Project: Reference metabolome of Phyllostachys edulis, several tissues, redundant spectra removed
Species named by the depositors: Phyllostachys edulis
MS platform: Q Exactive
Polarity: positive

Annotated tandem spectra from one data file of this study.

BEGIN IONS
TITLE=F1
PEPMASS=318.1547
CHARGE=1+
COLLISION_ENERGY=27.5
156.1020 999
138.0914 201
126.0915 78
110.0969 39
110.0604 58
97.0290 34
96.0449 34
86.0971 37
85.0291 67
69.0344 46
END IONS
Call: C14H24NO7+; most likely C14H23NO7 as [M+H]+. No structure assigned.

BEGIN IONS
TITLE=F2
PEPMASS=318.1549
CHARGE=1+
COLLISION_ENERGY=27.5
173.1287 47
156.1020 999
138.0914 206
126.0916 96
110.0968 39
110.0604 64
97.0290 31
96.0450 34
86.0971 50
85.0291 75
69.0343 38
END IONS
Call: Peaks explained: 156.1020 C8H14NO2+, 138.0914 C8H12NO+. C14H24NO7+; most likely C14H23NO7 as [M+H]+. No structure assigned.

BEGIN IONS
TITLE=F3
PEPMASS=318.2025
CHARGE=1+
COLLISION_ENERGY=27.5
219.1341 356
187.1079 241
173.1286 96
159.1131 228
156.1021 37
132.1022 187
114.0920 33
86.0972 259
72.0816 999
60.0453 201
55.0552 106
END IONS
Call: Assigned ions: 219.1341 C9H19N2O4+, 72.0816 C4H10N+. C14H28N3O5+; most likely C14H27N3O5 as [M+H]+. No structure assigned. Class: Polypeptides.
Ranked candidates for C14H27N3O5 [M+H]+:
  0.30 Val-Ser-Leu, CC(C)CC(NC(=O)C(CO)NC(=O)C(N)C(C)C)C(=O)O
  0.09 Val-Ser-Ile, CCC(C)C(NC(=O)C(CO)NC(=O)C(N)C(C)C)C(=O)O
  0.61 other

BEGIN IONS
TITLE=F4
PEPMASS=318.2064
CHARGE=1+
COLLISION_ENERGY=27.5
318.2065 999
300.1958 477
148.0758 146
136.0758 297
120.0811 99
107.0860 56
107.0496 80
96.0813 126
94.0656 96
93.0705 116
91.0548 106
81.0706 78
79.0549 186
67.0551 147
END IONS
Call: Peaks explained: 300.1958 C19H26NO2+, 136.0758 C8H10NO+. Composition C19H28NO3+; not identified further.

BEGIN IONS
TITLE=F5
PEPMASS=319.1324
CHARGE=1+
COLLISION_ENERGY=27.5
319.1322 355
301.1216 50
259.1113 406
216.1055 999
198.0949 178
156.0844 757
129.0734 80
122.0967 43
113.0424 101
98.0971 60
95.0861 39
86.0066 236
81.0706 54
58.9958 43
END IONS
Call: C13H23N2O5S+; most likely C13H22N2O5S as [M+H]+. No structure assigned. Class: Carboxylic acids and derivatives.

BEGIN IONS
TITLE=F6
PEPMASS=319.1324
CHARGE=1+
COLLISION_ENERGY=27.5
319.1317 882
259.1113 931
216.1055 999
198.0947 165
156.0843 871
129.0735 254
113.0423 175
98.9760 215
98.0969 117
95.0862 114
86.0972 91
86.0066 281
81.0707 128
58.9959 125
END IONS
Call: C13H23N2O5S+; most likely C13H22N2O5S as [M+H]+. No structure assigned. Class: Carboxylic acids and derivatives.

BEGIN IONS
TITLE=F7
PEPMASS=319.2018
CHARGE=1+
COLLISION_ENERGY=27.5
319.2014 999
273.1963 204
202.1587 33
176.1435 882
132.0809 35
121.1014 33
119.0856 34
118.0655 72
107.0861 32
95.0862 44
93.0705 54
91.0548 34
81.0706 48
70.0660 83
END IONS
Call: C18H27N2O3+; most likely C18H26N2O3 as [M+H]+. No structure assigned.

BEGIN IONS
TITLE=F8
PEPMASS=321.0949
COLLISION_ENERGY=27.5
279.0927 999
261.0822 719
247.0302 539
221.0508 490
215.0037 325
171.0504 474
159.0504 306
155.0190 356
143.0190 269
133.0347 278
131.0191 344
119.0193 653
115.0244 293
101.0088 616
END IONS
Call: No annotation.
